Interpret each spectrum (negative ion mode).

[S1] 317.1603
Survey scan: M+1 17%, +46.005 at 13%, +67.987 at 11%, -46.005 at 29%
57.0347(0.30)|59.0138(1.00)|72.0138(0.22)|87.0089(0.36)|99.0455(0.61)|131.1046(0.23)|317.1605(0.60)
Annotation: Ion formula C15H25O7-; adduct and structure open. Estimated probability 0.92. It comes off at 1230 s. Energy setting: 30.
Peaks:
57.0347: C3H5O-
59.0138: C2H3O2-
87.0089: C3H3O3-
99.0455: C5H7O2-
317.1605: C15H25O7- precursor

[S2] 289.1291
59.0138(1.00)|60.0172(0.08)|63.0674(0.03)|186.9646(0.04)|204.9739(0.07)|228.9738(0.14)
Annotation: Ion formula C13H21O7-; adduct and structure open. This ion alone may not settle the call. Estimated probability 0.94. It comes off at 1231 s. Energy setting: 30.
Peaks:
59.0138: C2H3O2-

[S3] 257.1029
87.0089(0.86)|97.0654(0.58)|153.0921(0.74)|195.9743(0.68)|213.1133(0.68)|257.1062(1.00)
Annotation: Ion formula C12H17O6-; adduct and structure open. Estimated probability 0.93. It comes off at 1223 s. Energy setting: 30.
Peaks:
87.0089: C3H3O3-
97.0654: C6H9O-
153.0921: C9H13O2-
213.1133: C11H17O4- (CO2 lost)

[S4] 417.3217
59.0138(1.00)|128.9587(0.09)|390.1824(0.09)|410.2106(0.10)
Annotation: Ion formula C23H45O6-; adduct and structure open. Estimated probability 0.98. It comes off at 1220 s. Energy setting: 30.
Peaks:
59.0138: C2H3O2-

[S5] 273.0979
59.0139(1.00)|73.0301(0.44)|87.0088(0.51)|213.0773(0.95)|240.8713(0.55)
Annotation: Ion formula C12H17O7-; adduct and structure open. Estimated probability 0.99. It comes off at 1223 s. Energy setting: 30.
Peaks:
59.0139: C2H3O2-
73.0301: C3H5O2-
87.0088: C3H3O3-
213.0773: C10H13O5- (C2H4O2 lost)

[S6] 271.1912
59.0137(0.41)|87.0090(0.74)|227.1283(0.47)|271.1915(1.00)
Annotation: Ion formula C15H27O4-; adduct and structure open. Estimated probability 1.00. It comes off at 1233 s. Energy setting: 30.
Peaks:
59.0137: C2H3O2-
87.0090: C3H3O3-
227.1283: C12H19O4- (C3H8 lost)
271.1915: C15H27O4- precursor

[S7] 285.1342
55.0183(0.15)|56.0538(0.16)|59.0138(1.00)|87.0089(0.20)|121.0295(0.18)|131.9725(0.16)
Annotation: Ion formula C14H21O6-; adduct and structure open. Estimated probability 0.99. It comes off at 1225 s. Energy setting: 30.
Peaks:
55.0183: C3H3O-
59.0138: C2H3O2-
87.0089: C3H3O3-
121.0295: C7H5O2-

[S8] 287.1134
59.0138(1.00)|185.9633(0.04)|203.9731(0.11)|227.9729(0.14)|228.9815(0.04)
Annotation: Ion formula C13H19O7-; adduct and structure open. May be an in-source fragment. Estimated probability 0.93. It comes off at 1229 s. Energy setting: 30.
Peaks:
59.0138: C2H3O2-

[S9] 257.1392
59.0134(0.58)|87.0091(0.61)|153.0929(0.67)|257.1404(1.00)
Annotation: Ion formula C13H21O5-; adduct and structure open. Estimated probability 0.94. It comes off at 1240 s. Energy setting: 30.
Peaks:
59.0134: C2H3O2-
87.0091: C3H3O3-
153.0929: C9H13O2-
257.1404: C13H21O5- precursor

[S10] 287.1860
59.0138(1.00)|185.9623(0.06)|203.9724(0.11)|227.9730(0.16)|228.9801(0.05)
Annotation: Ion formula C15H27O5-; adduct and structure open. This ion alone may not settle the call. Estimated probability 0.90. It comes off at 1241 s. Energy setting: 30.
Peaks:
59.0138: C2H3O2-

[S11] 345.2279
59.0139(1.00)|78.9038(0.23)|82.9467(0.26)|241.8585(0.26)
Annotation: Ion formula C18H33O6-; adduct and structure open. Estimated probability 0.95. It comes off at 1226 s. Energy setting: 30.
Peaks:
59.0139: C2H3O2-

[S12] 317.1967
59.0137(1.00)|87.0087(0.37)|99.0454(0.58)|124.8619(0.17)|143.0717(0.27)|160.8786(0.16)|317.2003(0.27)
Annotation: Ion formula C16H29O6-; adduct and structure open. Estimated probability 0.98. It comes off at 1239 s. Energy setting: 30.
Peaks:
59.0137: C2H3O2-
87.0087: C3H3O3-
99.0454: C5H7O2-
143.0717: C7H11O3-
317.2003: C16H29O6- precursor

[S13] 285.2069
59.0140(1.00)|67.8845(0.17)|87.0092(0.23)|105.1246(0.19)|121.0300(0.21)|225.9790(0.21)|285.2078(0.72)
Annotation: Ion formula C16H29O4-; adduct and structure open. Estimated probability 0.99. It comes off at 1234 s. Energy setting: 30.
Peaks:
59.0140: C2H3O2-
87.0092: C3H3O3-
121.0300: C7H5O2-
285.2078: C16H29O4- precursor

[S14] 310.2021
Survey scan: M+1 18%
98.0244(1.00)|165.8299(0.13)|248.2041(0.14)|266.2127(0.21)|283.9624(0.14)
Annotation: Ion formula C17H28NO4-; adduct and structure open. Estimated probability 0.93. It comes off at 1231 s. Energy setting: 30.
Peaks:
98.0244: C4H4NO2-
266.2127: C16H28NO2- (CO2 lost)

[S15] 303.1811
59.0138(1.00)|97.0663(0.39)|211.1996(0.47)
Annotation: Ion formula C15H27O6-; adduct and structure open. Estimated probability 0.98. It comes off at 1240 s. Energy setting: 30.
Peaks:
59.0138: C2H3O2-
97.0663: C6H9O-

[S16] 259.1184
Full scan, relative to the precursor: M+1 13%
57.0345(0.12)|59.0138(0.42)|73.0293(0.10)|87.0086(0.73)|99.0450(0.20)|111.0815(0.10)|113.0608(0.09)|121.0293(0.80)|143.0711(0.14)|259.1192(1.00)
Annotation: Ion formula C12H19O6-; adduct and structure open. Estimated probability 0.99. It comes off at 1230 s. Energy setting: 30.
Peaks:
57.0345: C3H5O-
59.0138: C2H3O2-
73.0293: C3H5O2-
87.0086: C3H3O3-
99.0450: C5H7O2-
111.0815: C7H11O-
113.0608: C6H9O2-
121.0293: C7H5O2-
143.0711: C7H11O3-
259.1192: C12H19O6- precursor

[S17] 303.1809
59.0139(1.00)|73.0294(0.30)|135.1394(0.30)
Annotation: Ion formula C15H27O6-; adduct and structure open. Estimated probability 0.98. It comes off at 1230 s. Energy setting: 30.
Peaks:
59.0139: C2H3O2-
73.0294: C3H5O2-

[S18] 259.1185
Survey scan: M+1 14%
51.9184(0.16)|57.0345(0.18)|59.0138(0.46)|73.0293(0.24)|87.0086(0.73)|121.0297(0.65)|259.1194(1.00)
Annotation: Ion formula C12H19O6-; adduct and structure open. Estimated probability 0.99. It comes off at 1224 s. Energy setting: 30.
Peaks:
57.0345: C3H5O-
59.0138: C2H3O2-
73.0293: C3H5O2-
87.0086: C3H3O3-
121.0297: C7H5O2-
259.1194: C12H19O6- precursor

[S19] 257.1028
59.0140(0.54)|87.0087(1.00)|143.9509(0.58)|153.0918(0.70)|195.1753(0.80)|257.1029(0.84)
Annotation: Ion formula C12H17O6-; adduct and structure open. Estimated probability 0.96. It comes off at 1235 s. Energy setting: 30.
Peaks:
59.0140: C2H3O2-
87.0087: C3H3O3-
153.0918: C9H13O2-
257.1029: C12H17O6- precursor

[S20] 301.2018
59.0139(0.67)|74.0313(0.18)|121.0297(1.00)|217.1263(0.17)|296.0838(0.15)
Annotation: Ion formula C16H29O5-; adduct and structure open. Estimated probability 0.90. It comes off at 1222 s. Energy setting: 30.
Peaks:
59.0139: C2H3O2-
121.0297: C7H5O2-

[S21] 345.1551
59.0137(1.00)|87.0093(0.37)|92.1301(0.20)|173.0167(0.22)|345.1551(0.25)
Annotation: Ion formula C16H25O8-; adduct and structure open. Estimated probability 0.90. It comes off at 1221 s. Energy setting: 30.
Peaks:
59.0137: C2H3O2-
87.0093: C3H3O3-
345.1551: C16H25O8- precursor

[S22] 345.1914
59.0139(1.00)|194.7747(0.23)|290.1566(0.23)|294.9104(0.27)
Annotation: Ion formula C17H29O7-; adduct and structure open. Estimated probability 0.93. It comes off at 1220 s. Energy setting: 30.
Peaks:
59.0139: C2H3O2-

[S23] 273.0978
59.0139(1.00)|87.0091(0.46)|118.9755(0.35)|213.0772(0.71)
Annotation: Ion formula C12H17O7-; adduct and structure open. Estimated probability 0.99. It comes off at 1235 s. Energy setting: 30.
Peaks:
59.0139: C2H3O2-
87.0091: C3H3O3-
213.0772: C10H13O5- (C2H4O2 lost)

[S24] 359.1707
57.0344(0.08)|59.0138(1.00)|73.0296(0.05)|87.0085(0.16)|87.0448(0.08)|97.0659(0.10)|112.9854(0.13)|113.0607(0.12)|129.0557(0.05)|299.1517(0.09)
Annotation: Ion formula C17H27O8-; adduct and structure open. Estimated probability 0.99. It comes off at 1232 s. Energy setting: 30.
Peaks:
57.0344: C3H5O-
59.0138: C2H3O2-
73.0296: C3H5O2-
87.0085: C3H3O3-
87.0448: C4H7O2-
97.0659: C6H9O-
113.0607: C6H9O2-
129.0557: C6H9O3-

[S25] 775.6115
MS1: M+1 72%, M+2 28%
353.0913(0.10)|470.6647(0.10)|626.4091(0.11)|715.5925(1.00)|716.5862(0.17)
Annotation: No annotation. It comes off at 1241 s. Energy setting: 30.

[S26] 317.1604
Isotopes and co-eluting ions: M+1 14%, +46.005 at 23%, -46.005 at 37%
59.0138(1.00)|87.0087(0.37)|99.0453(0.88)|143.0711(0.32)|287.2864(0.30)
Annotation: Ion formula C15H25O7-; adduct and structure open. Estimated probability 0.98. It comes off at 1224 s. Energy setting: 30.
Peaks:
59.0138: C2H3O2-
87.0087: C3H3O3-
99.0453: C5H7O2-
143.0711: C7H11O3-

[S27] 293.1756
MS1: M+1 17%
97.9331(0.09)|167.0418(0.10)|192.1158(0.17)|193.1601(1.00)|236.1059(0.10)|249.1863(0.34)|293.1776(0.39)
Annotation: Ion formula C17H25O4-; adduct and structure open. Estimated probability 0.99. It comes off at 1230 s. Energy setting: 30.
Peaks:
192.1158: C12H16O2-•
193.1601: C13H21O-
236.1059: C13H16O4-•
249.1863: C16H25O2- (CO2 lost)
293.1776: C17H25O4- precursor

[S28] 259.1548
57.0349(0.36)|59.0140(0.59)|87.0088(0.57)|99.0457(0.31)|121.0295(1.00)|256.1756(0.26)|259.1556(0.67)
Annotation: Ion formula C13H23O5-; adduct and structure open. Estimated probability 1.00. It comes off at 1240 s. Energy setting: 30.
Peaks:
57.0349: C3H5O-
59.0140: C2H3O2-
87.0088: C3H3O3-
99.0457: C5H7O2-
121.0295: C7H5O2-
259.1556: C13H23O5- precursor

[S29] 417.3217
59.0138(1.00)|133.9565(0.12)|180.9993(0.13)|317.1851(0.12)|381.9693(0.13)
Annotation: Ion formula C23H45O6-; adduct and structure open. Estimated probability 0.91. It comes off at 1227 s. Energy setting: 30.
Peaks:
59.0138: C2H3O2-

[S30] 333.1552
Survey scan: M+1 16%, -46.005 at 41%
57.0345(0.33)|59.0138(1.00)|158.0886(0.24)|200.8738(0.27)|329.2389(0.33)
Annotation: Ion formula C15H25O8-; adduct and structure open. Estimated probability 0.92. It comes off at 1237 s. Energy setting: 30.
Peaks:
57.0345: C3H5O-
59.0138: C2H3O2-

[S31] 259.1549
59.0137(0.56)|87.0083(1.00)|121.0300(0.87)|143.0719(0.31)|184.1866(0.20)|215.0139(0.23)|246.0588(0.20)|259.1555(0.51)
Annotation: Ion formula C13H23O5-; adduct and structure open. Estimated probability 1.00. It comes off at 1228 s. Energy setting: 30.
Peaks:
59.0137: C2H3O2-
87.0083: C3H3O3-
121.0300: C7H5O2-
143.0719: C7H11O3-
259.1555: C13H23O5- precursor

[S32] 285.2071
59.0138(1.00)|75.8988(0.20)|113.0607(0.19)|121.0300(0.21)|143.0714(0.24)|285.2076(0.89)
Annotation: Ion formula C16H29O4-; adduct and structure open. Estimated probability 0.94. It comes off at 1221 s. Energy setting: 30.
Peaks:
59.0138: C2H3O2-
113.0607: C6H9O2-
121.0300: C7H5O2-
143.0714: C7H11O3-
285.2076: C16H29O4- precursor

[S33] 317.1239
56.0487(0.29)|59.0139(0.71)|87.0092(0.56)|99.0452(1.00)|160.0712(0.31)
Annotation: Ion formula C14H21O8-; adduct and structure open. Estimated probability 0.92. It comes off at 1233 s. Energy setting: 30.
Peaks:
59.0139: C2H3O2-
87.0092: C3H3O3-
99.0452: C5H7O2-

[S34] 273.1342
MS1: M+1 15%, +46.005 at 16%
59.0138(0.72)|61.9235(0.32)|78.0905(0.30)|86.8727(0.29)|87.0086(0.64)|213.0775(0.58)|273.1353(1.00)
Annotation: Ion formula C13H21O6-; adduct and structure open. Estimated probability 0.99. It comes off at 1238 s. Energy setting: 30.
Peaks:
59.0138: C2H3O2-
87.0086: C3H3O3-
213.0775: C10H13O5- (C3H8O lost)
273.1353: C13H21O6- precursor

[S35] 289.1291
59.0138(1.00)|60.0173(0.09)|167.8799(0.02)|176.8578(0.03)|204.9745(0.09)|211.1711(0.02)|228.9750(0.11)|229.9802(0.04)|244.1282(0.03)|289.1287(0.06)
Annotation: Ion formula C13H21O7-; adduct and structure open. This ion alone may not settle the call. Estimated probability 0.91. It comes off at 1225 s. Energy setting: 30.
Peaks:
59.0138: C2H3O2-
289.1287: C13H21O7- precursor

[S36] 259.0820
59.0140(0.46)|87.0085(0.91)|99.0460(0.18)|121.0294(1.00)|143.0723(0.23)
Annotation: Ion formula C11H15O7-; adduct and structure open. Estimated probability 0.99. It comes off at 1229 s. Energy setting: 30.
Peaks:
59.0140: C2H3O2-
87.0085: C3H3O3-
99.0460: C5H7O2-
121.0294: C7H5O2-

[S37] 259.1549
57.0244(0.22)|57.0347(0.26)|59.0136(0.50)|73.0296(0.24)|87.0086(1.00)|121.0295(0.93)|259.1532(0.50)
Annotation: Ion formula C13H23O5-; adduct and structure open. Estimated probability 1.00. It comes off at 1221 s. Energy setting: 30.
Peaks:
57.0347: C3H5O-
59.0136: C2H3O2-
73.0296: C3H5O2-
87.0086: C3H3O3-
121.0295: C7H5O2-
259.1532: C13H23O5- precursor

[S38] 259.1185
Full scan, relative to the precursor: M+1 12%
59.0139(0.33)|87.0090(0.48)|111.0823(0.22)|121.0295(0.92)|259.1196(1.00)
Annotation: Ion formula C12H19O6-; adduct and structure open. Estimated probability 0.94. It comes off at 1236 s. Energy setting: 30.
Peaks:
59.0139: C2H3O2-
87.0090: C3H3O3-
111.0823: C7H11O-
121.0295: C7H5O2-
259.1196: C12H19O6- precursor

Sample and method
Organism: Caenorhabditis elegans
Instrument: Thermo Orbitrap ID-X Tribrid
Preparation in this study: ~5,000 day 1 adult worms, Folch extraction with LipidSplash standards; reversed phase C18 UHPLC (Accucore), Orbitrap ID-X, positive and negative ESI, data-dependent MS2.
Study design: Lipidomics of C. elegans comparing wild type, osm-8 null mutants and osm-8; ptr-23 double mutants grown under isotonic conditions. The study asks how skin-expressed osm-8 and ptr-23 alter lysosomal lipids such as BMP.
Sample: method: negative mode lipidomics, C18; genotype: wild type; material: whole worms (day 1 adults); time: day 1 adult; medium: NGM plates with OP50, 51 mM NaCl
Dataset: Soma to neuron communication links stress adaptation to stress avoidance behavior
